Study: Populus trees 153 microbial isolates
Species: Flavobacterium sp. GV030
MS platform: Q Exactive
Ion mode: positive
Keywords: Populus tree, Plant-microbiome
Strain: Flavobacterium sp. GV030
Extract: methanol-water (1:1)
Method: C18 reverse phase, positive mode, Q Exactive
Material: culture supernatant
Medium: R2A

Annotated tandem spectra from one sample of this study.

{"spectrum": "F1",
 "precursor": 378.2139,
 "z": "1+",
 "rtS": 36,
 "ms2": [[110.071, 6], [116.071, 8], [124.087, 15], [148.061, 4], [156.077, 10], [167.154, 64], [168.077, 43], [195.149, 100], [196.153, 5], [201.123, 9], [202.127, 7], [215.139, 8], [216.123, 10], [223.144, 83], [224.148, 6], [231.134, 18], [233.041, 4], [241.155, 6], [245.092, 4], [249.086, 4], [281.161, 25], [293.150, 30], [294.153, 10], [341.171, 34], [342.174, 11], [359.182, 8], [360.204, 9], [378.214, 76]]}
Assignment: The ion is C18H28N5O4+. (p = 0.91).
Peaks:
  378.214 = precursor
  360.204 = C18H26N5O3+ loss of H2O
  293.150 = C15H21N2O4+ loss of C3H7N3
  281.161 = C13H21N4O3+ loss of C5H7NO
  245.092 = C13H13N2O3+ loss of C5H15N3O
  241.155 = C12H21N2O3+ loss of C6H7N3O
  231.134 = C10H19N2O4+ loss of C8H9N3
  223.144 = C12H19N2O2+ loss of C6H9N3O2
  216.123 = C10H18NO4+ loss of C8H10N4
  215.139 = C10H19N2O3+ loss of C8H9N3O
  201.123 = C9H17N2O3+ loss of C9H11N3O
  195.149 = C11H19N2O+ loss of C7H9N3O3
  168.077 = C7H10N3O2+
  167.154 = C10H19N2+
  156.077 = C6H10N3O2+
  148.061 = C5H10NO4+
  124.087 = C6H10N3+
  116.071 = C5H10NO2+
  110.071 = C5H8N3+

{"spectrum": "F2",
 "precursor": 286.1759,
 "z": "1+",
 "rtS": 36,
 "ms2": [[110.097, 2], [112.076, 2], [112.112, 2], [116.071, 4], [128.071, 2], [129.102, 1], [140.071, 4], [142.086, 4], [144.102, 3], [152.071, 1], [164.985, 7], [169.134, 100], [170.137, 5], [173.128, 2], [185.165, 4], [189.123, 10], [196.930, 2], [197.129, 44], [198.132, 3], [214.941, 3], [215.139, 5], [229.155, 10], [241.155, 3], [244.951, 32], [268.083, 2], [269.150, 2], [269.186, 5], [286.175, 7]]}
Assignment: Likely formula C13H23N3O4 ([M+H]+, ion C13H24N3O4+). (p = 1.00).
Peaks:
  286.175 = precursor
  229.155 = C11H21N2O3+ loss of C2H3NO
  215.139 = C10H19N2O3+ loss of C3H5NO
  197.129 = C10H17N2O2+ loss of C3H7NO2
  189.123 = C8H17N2O3+ loss of C5H7NO
  169.134 = C9H17N2O+ loss of C4H7NO3
  142.086 = C7H12NO2+ loss of C6H12N2O2

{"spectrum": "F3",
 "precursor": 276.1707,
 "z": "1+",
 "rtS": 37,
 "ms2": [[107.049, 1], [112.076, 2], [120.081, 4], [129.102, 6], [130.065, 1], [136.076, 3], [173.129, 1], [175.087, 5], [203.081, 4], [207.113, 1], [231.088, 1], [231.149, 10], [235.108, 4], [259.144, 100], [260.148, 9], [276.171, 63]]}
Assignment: Likely formula C15H21N3O2 ([M+H]+, ion C15H22N3O2+). Likely class: Carboxylic acids and derivatives. (p = 0.72).
Peaks:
  276.171 = precursor
  259.144 = C15H19N2O2+ loss of NH3
  231.149 = C14H19N2O+ loss of CH3NO
  203.081 = C11H11N2O2+ loss of C4H11N
  175.087 = C10H11N2O+ loss of C5H11NO
  129.102 = C6H13N2O+ loss of C9H9NO
Structure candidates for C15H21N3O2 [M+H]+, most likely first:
  0.39 3-(4-aminobutyl)-6-benzylpiperazine-2,5-dione, NCCCCC1NC(=O)C(Cc2ccccc2)NC1=O
  0.61 something else

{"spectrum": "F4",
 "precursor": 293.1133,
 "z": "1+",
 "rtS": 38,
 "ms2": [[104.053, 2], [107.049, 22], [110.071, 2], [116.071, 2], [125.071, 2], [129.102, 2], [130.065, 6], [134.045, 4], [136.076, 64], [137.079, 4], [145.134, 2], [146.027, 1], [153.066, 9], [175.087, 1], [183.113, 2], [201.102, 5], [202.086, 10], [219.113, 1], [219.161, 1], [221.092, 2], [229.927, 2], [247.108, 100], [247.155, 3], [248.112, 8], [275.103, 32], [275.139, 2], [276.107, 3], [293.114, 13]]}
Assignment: Likely formula C14H16N2O5 ([M+H]+, ion C14H17N2O5+). Likely class: Carboxylic acids and derivatives. (p = 0.99).
Peaks:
  293.114 = precursor
  275.103 = C14H15N2O4+ loss of H2O
  247.108 = C13H15N2O3+ loss of CH2O2
  202.086 = C12H12NO2+ loss of C2H5NO3
  201.102 = C12H13N2O+ loss of C2H4O4
  153.066 = C7H9N2O2+ loss of C7H8O3
  136.076 = C8H10NO+ loss of C6H7NO4
  130.065 = C9H8N+ loss of C5H9NO5
  107.049 = C7H7O+ loss of C7H10N2O4
Structure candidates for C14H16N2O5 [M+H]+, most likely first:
  0.17 O=C(O)CCC1NC(=O)C(Cc2ccc(O)cc2)NC1=O (in silico)
  0.83 something else

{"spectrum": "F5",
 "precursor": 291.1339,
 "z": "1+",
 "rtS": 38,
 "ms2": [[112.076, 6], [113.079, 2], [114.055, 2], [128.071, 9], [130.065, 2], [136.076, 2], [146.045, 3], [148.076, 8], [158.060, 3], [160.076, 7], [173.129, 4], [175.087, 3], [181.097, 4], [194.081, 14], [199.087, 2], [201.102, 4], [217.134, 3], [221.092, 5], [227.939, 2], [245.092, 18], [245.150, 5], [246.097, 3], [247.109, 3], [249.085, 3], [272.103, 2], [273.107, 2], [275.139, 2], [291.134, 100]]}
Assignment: Likely formula C15H18N2O4 ([M+H]+, ion C15H19N2O4+). (p = 0.78).
Peaks:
  291.134 = precursor
  247.109 = C13H15N2O3+ loss of C2H4O
  245.092 = C13H13N2O3+ loss of C2H6O
  221.092 = C11H13N2O3+ loss of C4H6O
  217.134 = C13H17N2O+ loss of C2H2O3
  201.102 = C12H13N2O+ loss of C3H6O3
  199.087 = C12H11N2O+ loss of C3H8O3
  194.081 = C10H12NO3+ loss of C5H7NO
  181.097 = C9H13N2O2+ loss of C6H6O2
  175.087 = C10H11N2O+ loss of C5H8O3
  160.076 = C10H10NO+ loss of C5H9NO3
  158.060 = C10H8NO+ loss of C5H11NO3
  148.076 = C9H10NO+ loss of C6H9NO3
  146.045 = C5H8NO4+ loss of C10H11N
  136.076 = C8H10NO+ loss of C7H9NO3
  130.065 = C9H8N+ loss of C6H11NO4
  128.071 = C6H10NO2+ loss of C9H9NO2
  114.055 = C5H8NO2+ loss of C10H11NO2
  112.076 = C6H10NO+ loss of C9H9NO3
Structure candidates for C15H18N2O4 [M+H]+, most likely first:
  0.43 2-(butanoylamino)-3-(5-hydroxy-1H-indol-3-yl)propanoic acid, CCCC(=O)NC(Cc1c[nH]c2ccc(O)cc12)C(=O)O
  0.57 something else

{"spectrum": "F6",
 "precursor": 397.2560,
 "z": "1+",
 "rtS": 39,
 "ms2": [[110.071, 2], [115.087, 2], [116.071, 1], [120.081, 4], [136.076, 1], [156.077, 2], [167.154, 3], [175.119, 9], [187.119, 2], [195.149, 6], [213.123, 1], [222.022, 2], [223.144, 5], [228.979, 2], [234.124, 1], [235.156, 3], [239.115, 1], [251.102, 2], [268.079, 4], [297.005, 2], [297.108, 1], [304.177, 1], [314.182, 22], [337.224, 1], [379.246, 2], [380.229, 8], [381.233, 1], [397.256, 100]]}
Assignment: Likely formula C18H32N6O4 ([M+H]+, ion C18H33N6O4+). (p = 0.71).
Peaks:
  397.256 = precursor
  380.229 = C18H30N5O4+ loss of NH3
  379.246 = C18H31N6O3+ loss of H2O
  337.224 = C17H29N4O3+ loss of CH4N2O
  314.182 = C13H24N5O4+ loss of C5H9N
  304.177 = C15H22N5O2+ loss of C3H11NO2
  251.102 = C12H15N2O4+ loss of C6H18N4
  239.115 = C10H15N4O3+ loss of C8H18N2O
  235.156 = C12H19N4O+ loss of C6H14N2O3
  234.124 = C12H16N3O2+ loss of C6H17N3O2
  223.144 = C12H19N2O2+ loss of C6H14N4O2
  213.123 = C10H17N2O3+ loss of C8H16N4O
  195.149 = C11H19N2O+
  187.119 = C7H15N4O2+
  175.119 = C6H15N4O2+
  167.154 = C10H19N2+
  156.077 = C6H10N3O2+
  136.076 = C8H10NO+
  120.081 = C8H10N+
  116.071 = C5H10NO2+
  115.087 = C5H11N2O+
  110.071 = C5H8N3+

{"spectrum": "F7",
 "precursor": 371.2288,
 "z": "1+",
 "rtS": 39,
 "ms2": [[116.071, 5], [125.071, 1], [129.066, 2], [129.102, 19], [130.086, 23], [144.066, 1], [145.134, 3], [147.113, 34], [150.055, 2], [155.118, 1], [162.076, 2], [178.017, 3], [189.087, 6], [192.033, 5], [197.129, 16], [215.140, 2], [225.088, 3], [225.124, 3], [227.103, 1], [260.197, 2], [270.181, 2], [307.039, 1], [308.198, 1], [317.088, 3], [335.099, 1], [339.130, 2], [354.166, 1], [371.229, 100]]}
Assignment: Likely formula C17H30N4O5 ([M+H]+, ion C17H31N4O5+). (p = 0.93).
Peaks:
  371.229 = precursor
  308.198 = C16H26N3O3+ loss of CH5NO2
  270.181 = C13H24N3O3+ loss of C4H7NO2
  260.197 = C12H26N3O3+ loss of C5H5NO2
  227.103 = C10H15N2O4+ loss of C7H16N2O
  225.124 = C11H17N2O3+ loss of C6H14N2O2
  225.088 = C10H13N2O4+ loss of C7H18N2O
  215.140 = C10H19N2O3+ loss of C7H12N2O2
  197.129 = C10H17N2O2+ loss of C7H14N2O3
  189.087 = C7H13N2O4+ loss of C10H18N2O
  162.076 = C6H12NO4+
  155.118 = C8H15N2O+
  150.055 = C8H8NO2+
  147.113 = C6H15N2O2+
  145.134 = C7H17N2O+
  144.066 = C6H10NO3+
  130.086 = C6H12NO2+
  129.102 = C6H13N2O+
  129.066 = C5H9N2O2+
  116.071 = C5H10NO2+
Structure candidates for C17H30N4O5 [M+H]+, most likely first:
  0.24 Pyroglutamylisoleucyllysine, CCC(C)C(NC(=O)C1CCC(=O)N1)C(=O)NC(CCCCN)C(=O)O
  0.18 PyroGlu-Leu-Lys, CC(C)CC(NC(=O)C1CCC(=O)N1)C(=O)NC(CCCCN)C(=O)O
  0.58 something else

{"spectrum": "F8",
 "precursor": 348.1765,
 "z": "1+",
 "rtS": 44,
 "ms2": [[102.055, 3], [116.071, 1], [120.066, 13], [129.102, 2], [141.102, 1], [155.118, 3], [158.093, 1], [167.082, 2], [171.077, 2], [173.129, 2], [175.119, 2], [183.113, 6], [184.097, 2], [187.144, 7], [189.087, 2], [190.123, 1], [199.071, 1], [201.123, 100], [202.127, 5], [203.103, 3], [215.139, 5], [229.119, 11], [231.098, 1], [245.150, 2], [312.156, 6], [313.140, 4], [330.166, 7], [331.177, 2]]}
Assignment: Likely formula C14H25N3O7 ([M+H]+, ion C14H26N3O7+). Likely class: Polypeptides. (p = 1.00).
Peaks:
  330.166 = C14H24N3O6+ loss of H2O
  313.140 = C14H21N2O6+ loss of H2O + NH3
  312.156 = C14H22N3O5+ loss of 2 H2O
  229.119 = C10H17N2O4+ loss of C4H9NO3
  215.139 = C10H19N2O3+ loss of C4H7NO4
  201.123 = C9H17N2O3+ loss of C5H9NO4
  187.144 = C9H19N2O2+ loss of C5H7NO5
  183.113 = C9H15N2O2+ loss of C5H11NO5
  120.066 = C4H10NO3+
